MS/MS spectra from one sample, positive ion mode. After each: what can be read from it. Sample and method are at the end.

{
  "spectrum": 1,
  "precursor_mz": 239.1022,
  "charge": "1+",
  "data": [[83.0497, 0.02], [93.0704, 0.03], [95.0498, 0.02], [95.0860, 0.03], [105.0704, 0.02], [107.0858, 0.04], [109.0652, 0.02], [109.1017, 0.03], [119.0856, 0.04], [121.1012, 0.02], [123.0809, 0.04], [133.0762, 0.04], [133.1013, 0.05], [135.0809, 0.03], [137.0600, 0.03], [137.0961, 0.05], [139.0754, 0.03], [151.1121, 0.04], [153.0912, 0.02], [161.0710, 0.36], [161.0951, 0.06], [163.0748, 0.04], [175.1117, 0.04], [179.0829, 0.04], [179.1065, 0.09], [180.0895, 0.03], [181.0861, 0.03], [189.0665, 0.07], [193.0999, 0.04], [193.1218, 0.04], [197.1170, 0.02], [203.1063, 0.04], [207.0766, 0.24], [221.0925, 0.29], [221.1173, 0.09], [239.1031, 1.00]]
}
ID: Likely formula C11H14N2O4 ([M+H]+, ion C11H15N2O4+). Retention 5.6 min.
Peak assignments: 83.0497 C5H7O+ (C6H8N2O3 lost); 93.0704 C7H9+ (C4H6N2O4 lost); 95.0498 C6H7O+ (C5H8N2O3 lost); 95.0860 C7H11+ (C4H4N2O4 lost); 105.0704 C8H9+ (C3H6N2O4 lost); 107.0858 C8H11+ (C3H4N2O4 lost); 109.0652 C7H9O+ (C4H6N2O3 lost); 109.1017 C8H13+ (C3H2N2O4 lost); 119.0856 C9H11+ (C2H4N2O4 lost); 121.1012 C9H13+ (C2H2N2O4 lost); 123.0809 C8H11O+ (C3H4N2O3 lost); 133.0762 C8H9N2+ (C3H6O4 lost); 133.1013 C10H13+ (CH2N2O4 lost); 135.0809 C9H11O+ (C2H4N2O3 lost); 137.0600 C8H9O2+ (C3H6N2O2 lost); 137.0961 C9H13O+ (C2H2N2O3 lost); 139.0754 C8H11O2+ (C3H4N2O2 lost); 151.1121 C10H15O+ (CN2O3 lost); 153.0912 C9H13O2+ (C2H2N2O2 lost); 161.0710 C9H9N2O+ (C2H6O3 lost); 179.0829 C9H11N2O2+ (C2H4O2 lost); 181.0861 C10H13O3+ (CH2N2O lost); 189.0665 C10H9N2O2+ (CH6O2 lost); 207.0766 C10H11N2O3+ (CH4O lost); 221.0925 C11H13N2O3+ (H2O lost); 239.1031 C11H15N2O4+ precursor
Possible structures for C11H14N2O4 [M+H]+ (probability): 3-[5-(3-methoxy-3-oxopropyl)pyrazin-2-yl]propanoic acid, COC(=O)CCc1cnc(CCC(=O)O)cn1 (0.17); other (0.83)

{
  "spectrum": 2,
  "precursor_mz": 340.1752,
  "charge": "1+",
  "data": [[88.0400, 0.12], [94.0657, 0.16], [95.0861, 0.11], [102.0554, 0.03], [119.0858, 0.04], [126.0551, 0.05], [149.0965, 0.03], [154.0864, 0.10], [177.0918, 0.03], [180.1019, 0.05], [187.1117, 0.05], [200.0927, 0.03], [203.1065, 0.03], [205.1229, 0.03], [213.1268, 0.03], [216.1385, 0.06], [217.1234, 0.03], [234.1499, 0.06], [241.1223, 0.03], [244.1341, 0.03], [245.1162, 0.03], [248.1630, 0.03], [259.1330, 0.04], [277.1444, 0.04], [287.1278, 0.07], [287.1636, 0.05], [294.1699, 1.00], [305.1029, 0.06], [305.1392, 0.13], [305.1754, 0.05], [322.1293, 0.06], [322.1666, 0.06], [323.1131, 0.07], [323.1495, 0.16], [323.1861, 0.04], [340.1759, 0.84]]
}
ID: The ion is C17H26NO6+. Retention 5.6 min.
Peak assignments: 88.0400 C3H6NO2+; 94.0657 C6H8N+; 95.0861 C7H11+; 126.0551 C6H8NO2+; 154.0864 C8H12NO2+ (C9H14O4 lost); 180.1019 C10H14NO2+ (C7H12O4 lost); 187.1117 C13H15O+ (C4H11NO5 lost); 216.1385 C14H18NO+ (C3H8O5 lost); 234.1499 C14H20NO2+ (C3H6O4 lost); 259.1330 C16H19O3+ (CH7NO3 lost); 277.1444 C16H21O4+ (CH5NO2 lost); 287.1278 C17H19O4+ (2 H2O + NH3 lost); 294.1699 C16H24NO4+ (CH2O2 lost); 305.1392 C17H21O5+ (H2O + NH3 lost); 322.1666 C17H24NO5+ (H2O lost); 323.1495 C17H23O6+ (NH3 lost); 340.1759 C17H26NO6+ precursor

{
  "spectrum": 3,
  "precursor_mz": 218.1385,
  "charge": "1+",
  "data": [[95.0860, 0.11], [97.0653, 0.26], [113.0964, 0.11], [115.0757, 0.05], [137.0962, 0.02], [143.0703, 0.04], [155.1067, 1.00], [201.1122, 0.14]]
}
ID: The ion is C10H20NO4+. Retention 5.6 min.
Peak assignments: 95.0860 C7H11+ (C3H9NO4 lost); 97.0653 C6H9O+ (C4H11NO3 lost); 113.0964 C7H13O+ (C3H7NO3 lost); 115.0757 C6H11O2+ (C4H9NO2 lost); 155.1067 C9H15O2+ (CH5NO2 lost); 201.1122 C10H17O4+ (NH3 lost)

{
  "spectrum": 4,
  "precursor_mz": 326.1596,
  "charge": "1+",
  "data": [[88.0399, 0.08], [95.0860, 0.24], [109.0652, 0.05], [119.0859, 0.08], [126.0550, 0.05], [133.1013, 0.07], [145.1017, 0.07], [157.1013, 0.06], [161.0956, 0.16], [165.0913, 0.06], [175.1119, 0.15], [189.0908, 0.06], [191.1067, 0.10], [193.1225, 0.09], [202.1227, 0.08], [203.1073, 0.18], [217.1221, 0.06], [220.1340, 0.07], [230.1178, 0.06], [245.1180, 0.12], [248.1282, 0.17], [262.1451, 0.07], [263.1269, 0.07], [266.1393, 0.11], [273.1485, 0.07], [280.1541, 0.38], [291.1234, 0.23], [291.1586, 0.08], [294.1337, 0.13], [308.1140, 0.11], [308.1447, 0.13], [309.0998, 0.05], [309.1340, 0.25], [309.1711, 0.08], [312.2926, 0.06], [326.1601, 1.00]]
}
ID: The ion is C16H24NO6+. Retention 5.7 min.
Peak assignments: 88.0399 C3H6NO2+; 95.0860 C7H11+; 109.0652 C7H9O+; 119.0859 C9H11+; 126.0550 C6H8NO2+; 133.1013 C10H13+ (C6H11NO6 lost); 145.1017 C11H13+ (C5H11NO6 lost); 157.1013 C12H13+ (C4H11NO6 lost); 165.0913 C10H13O2+ (C6H11NO4 lost); 175.1119 C12H15O+ (C4H9NO5 lost); 189.0908 C12H13O2+ (C4H11NO4 lost); 191.1067 C12H15O2+ (C4H9NO4 lost); 193.1225 C12H17O2+ (C4H7NO4 lost); 202.1227 C13H16NO+ (C3H8O5 lost); 203.1073 C13H15O2+ (C3H9NO4 lost); 217.1221 C14H17O2+ (C2H7NO4 lost); 220.1340 C13H18NO2+ (C3H6O4 lost); 230.1178 C14H16NO2+ (C2H8O4 lost); 245.1180 C15H17O3+ (CH7NO3 lost); 248.1282 C14H18NO3+ (C2H6O3 lost); 262.1451 C15H20NO3+ (CH2O2 + H2O lost); 266.1393 C14H20NO4+ (C2H4O2 lost); 280.1541 C15H22NO4+ (CH2O2 lost); 291.1234 C16H19O5+ (H2O + NH3 lost); 294.1337 C15H20NO5+ (CH4O lost); 309.1340 C16H21O6+ (NH3 lost); 326.1601 C16H24NO6+ precursor

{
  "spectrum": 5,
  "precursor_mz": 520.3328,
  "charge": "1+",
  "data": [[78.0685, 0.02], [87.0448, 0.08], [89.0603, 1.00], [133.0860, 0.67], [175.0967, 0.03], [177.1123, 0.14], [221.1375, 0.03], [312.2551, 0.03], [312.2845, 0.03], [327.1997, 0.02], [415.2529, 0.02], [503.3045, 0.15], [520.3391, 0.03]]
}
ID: [M+NH4]+ of undecaethylene glycol (C22H46O12); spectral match. C(COCCOCCOCCOCCOCCOCCOCCO)OCCOCCOCCO. Retention 5.7 min.
Peak assignments: 87.0448 C4H7O2+; 89.0603 C4H9O2+ (*CCOCCO); 133.0860 C6H13O3+ (*CCOCCOCCO); 175.0967 C8H15O4+; 177.1123 C8H17O4+ (*CCOCCOCCOCCO); 520.3391 C22H50NO12+ precursor

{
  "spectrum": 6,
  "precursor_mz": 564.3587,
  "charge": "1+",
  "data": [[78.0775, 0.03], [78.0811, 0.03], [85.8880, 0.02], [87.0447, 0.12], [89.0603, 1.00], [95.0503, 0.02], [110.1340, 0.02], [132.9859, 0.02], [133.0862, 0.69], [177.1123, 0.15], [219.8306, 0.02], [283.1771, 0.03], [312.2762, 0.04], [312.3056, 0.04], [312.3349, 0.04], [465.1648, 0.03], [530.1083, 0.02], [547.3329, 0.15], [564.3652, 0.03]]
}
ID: Best structure, with high confidence: dodecaethylene glycol, OCCOCCOCCOCCOCCOCCOCCOCCOCCOCCOCCOCCO (C24H50O13, [M+NH4]+). Class: Organooxygen compounds. Retention 5.9 min.
Peak assignments: 87.0447 C4H7O2+; 89.0603 C4H9O2+ (*CCOCCO); 133.0862 C6H13O3+ (*CCOCCOCCO); 177.1123 C8H17O4+ (*CCOCCOCCOCCO); 547.3329 C24H51O13+ (NH3 lost); 564.3652 C24H54NO13+ precursor
Possible structures for C24H50O13 [M+NH4]+ (probability): dodecaethylene glycol, OCCOCCOCCOCCOCCOCCOCCOCCOCCOCCOCCOCCO (0.96); other (0.04)

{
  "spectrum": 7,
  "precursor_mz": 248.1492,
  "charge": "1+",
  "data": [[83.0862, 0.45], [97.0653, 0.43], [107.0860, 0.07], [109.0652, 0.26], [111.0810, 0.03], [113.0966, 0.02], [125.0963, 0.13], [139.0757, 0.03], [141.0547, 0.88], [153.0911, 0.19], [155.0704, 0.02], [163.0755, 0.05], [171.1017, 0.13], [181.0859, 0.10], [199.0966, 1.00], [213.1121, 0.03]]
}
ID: Likely formula C11H18O5 ([M+NH4]+, ion C11H22NO5+). Retention 6.0 min.
Peak assignments: 83.0862 C6H11+ (C5H11NO5 lost); 97.0653 C6H9O+ (C5H13NO4 lost); 107.0860 C8H11+ (C3H11NO5 lost); 109.0652 C7H9O+ (C4H13NO4 lost); 125.0963 C8H13O+ (C3H9NO4 lost); 153.0911 C9H13O2+ (C2H9NO3 lost); 163.0755 C10H11O2+ (CH11NO3 lost); 171.1017 C9H15O3+ (C2H7NO2 lost); 181.0859 C10H13O3+ (CH9NO2 lost); 199.0966 C10H15O4+ (CH7NO lost)

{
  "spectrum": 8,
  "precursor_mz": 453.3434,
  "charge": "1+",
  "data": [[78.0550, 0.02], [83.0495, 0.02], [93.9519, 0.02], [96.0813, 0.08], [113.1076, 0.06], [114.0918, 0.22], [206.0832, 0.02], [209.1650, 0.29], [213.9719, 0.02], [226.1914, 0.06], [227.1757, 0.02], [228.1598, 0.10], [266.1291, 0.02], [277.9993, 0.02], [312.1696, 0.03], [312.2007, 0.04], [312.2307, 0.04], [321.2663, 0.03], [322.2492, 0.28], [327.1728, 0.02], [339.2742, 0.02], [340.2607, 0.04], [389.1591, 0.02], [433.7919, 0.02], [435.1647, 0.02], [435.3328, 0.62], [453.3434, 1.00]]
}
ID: The ion is C24H45N4O4+. Retention 6.0 min.
Peak assignments: 96.0813 C6H10N+; 113.1076 C6H13N2+; 114.0918 C6H12NO+; 209.1650 C12H21N2O+; 226.1914 C12H24N3O+; 228.1598 C12H22NO3+; 321.2663 C18H33N4O+ (C6H12O3 lost); 322.2492 C18H32N3O2+ (C6H13NO2 lost); 340.2607 C18H34N3O3+ (C6H11NO lost); 435.3328 C24H43N4O3+ (H2O lost); 453.3434 C24H45N4O4+ precursor

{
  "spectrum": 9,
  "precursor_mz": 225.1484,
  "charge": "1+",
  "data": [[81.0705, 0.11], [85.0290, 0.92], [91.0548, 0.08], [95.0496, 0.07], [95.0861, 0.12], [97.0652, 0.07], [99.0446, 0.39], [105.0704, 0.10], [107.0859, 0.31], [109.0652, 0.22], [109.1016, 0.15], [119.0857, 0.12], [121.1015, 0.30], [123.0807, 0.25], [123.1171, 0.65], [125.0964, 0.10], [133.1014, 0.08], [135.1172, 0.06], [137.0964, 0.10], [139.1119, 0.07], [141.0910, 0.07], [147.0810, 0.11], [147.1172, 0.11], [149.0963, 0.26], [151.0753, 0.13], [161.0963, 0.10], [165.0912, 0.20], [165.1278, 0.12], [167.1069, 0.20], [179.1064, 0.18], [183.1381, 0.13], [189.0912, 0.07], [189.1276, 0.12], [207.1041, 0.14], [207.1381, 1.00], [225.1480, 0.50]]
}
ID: The ion is C13H21O3+. Retention 6.1 min.
Peak assignments: 81.0705 C6H9+ (C7H12O3 lost); 85.0290 C4H5O2+ (C9H16O lost); 91.0548 C7H7+ (C6H14O3 lost); 95.0496 C6H7O+ (C7H14O2 lost); 95.0861 C7H11+ (C6H10O3 lost); 97.0652 C6H9O+ (C7H12O2 lost); 99.0446 C5H7O2+ (C8H14O lost); 105.0704 C8H9+ (C5H12O3 lost); 107.0859 C8H11+ (C5H10O3 lost); 109.0652 C7H9O+ (C6H12O2 lost); 109.1016 C8H13+ (C5H8O3 lost); 119.0857 C9H11+ (C4H10O3 lost); 121.1015 C9H13+ (C4H8O3 lost); 123.0807 C8H11O+ (C5H10O2 lost); 123.1171 C9H15+ (C4H6O3 lost); 125.0964 C8H13O+ (C5H8O2 lost); 133.1014 C10H13+ (C3H8O3 lost); 135.1172 C10H15+ (C3H6O3 lost); 137.0964 C9H13O+ (C4H8O2 lost); 139.1119 C9H15O+ (C4H6O2 lost); 141.0910 C8H13O2+ (C5H8O lost); 147.0810 C10H11O+ (C3H10O2 lost); 147.1172 C11H15+ (C2H6O3 lost); 149.0963 C10H13O+ (C3H8O2 lost); 151.0753 C9H11O2+ (C4H10O lost); 161.0963 C11H13O+ (C2H8O2 lost); 165.0912 C10H13O2+ (C3H8O lost); 165.1278 C11H17O+ (C2H4O2 lost); 167.1069 C10H15O2+ (C3H6O lost); 179.1064 C11H15O2+ (C2H6O lost); 183.1381 C11H19O2+ (C2H2O lost); 189.1276 C13H17O+ (2 H2O lost); 207.1381 C13H19O2+ (H2O lost); 225.1480 C13H21O3+ precursor

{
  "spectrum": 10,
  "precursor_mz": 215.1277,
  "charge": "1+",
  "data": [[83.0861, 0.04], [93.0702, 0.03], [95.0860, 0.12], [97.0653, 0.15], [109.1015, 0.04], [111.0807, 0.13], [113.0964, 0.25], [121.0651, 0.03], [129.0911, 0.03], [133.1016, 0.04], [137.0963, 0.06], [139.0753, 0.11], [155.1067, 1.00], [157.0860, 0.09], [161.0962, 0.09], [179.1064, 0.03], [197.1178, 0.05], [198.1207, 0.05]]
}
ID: The ion is C11H19O4+. Retention 6.2 min.
Peak assignments: 83.0861 C6H11+ (C5H8O4 lost); 95.0860 C7H11+ (C4H8O4 lost); 97.0653 C6H9O+ (C5H10O3 lost); 111.0807 C7H11O+ (C4H8O3 lost); 113.0964 C7H13O+ (C4H6O3 lost); 137.0963 C9H13O+ (C2H6O3 lost); 139.0753 C8H11O2+ (C3H8O2 lost); 155.1067 C9H15O2+ (C2H4O2 lost); 157.0860 C8H13O3+ (C3H6O lost); 161.0962 C11H13O+ (3 H2O lost); 197.1178 C11H17O3+ (H2O lost)

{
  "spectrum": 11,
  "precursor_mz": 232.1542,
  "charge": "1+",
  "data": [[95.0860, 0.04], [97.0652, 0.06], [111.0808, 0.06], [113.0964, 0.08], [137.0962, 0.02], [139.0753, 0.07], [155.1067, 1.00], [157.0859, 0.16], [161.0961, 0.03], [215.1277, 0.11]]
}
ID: The ion is C11H22NO4+. Retention 6.3 min.
Peak assignments: 95.0860 C7H11+ (C4H11NO4 lost); 97.0652 C6H9O+ (C5H13NO3 lost); 111.0808 C7H11O+ (C4H11NO3 lost); 113.0964 C7H13O+ (C4H9NO3 lost); 139.0753 C8H11O2+ (C3H11NO2 lost); 155.1067 C9H15O2+ (C2H7NO2 lost); 157.0859 C8H13O3+ (C3H9NO lost); 215.1277 C11H19O4+ (NH3 lost)

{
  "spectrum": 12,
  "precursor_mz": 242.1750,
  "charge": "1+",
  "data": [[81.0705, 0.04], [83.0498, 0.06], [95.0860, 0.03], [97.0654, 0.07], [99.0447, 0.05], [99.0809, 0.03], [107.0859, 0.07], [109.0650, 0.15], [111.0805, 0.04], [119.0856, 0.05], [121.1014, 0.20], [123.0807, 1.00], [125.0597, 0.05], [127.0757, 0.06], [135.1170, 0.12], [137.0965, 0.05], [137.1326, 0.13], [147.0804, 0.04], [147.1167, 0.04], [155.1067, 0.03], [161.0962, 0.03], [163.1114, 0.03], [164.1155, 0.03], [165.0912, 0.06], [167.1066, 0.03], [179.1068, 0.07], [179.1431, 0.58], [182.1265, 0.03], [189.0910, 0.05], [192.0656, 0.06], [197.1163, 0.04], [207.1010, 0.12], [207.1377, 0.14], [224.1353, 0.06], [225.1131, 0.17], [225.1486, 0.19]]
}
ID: The ion is C13H24NO3+. Retention 6.3 min.
Peak assignments: 83.0498 C5H7O+ (C8H17NO2 lost); 97.0654 C6H9O+ (C7H15NO2 lost); 99.0447 C5H7O2+ (C8H17NO lost); 107.0859 C8H11+ (C5H13NO3 lost); 109.0650 C7H9O+ (C6H15NO2 lost); 119.0856 C9H11+ (C4H13NO3 lost); 121.1014 C9H13+ (C4H11NO3 lost); 123.0807 C8H11O+ (C5H13NO2 lost); 125.0597 C7H9O2+ (C6H15NO lost); 127.0757 C7H11O2+ (C6H13NO lost); 135.1170 C10H15+ (C3H9NO3 lost); 137.0965 C9H13O+ (C4H11NO2 lost); 137.1326 C10H17+ (C3H7NO3 lost); 147.1167 C11H15+ (C2H9NO3 lost); 165.0912 C10H13O2+ (C3H11NO lost); 179.1068 C11H15O2+ (C2H9NO lost); 179.1431 C12H19O+ (CH5NO2 lost); 207.1377 C13H19O2+ (H2O + NH3 lost); 225.1486 C13H21O3+ (NH3 lost)

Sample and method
Source given for the study: environmental samples
Mass spectrometer: Q Exactive
Preparation in this study: Solid-phase extracted (PPL) seawater DOM; native spray infusion with or without metal mix (Fe) addition; Q Exactive.
Sample: material: surface seawater DOM (PPL extract); setting: California Current Ecosystem surface seawater; treatment: no metal added; method: native electrospray, Q Exactive
Study: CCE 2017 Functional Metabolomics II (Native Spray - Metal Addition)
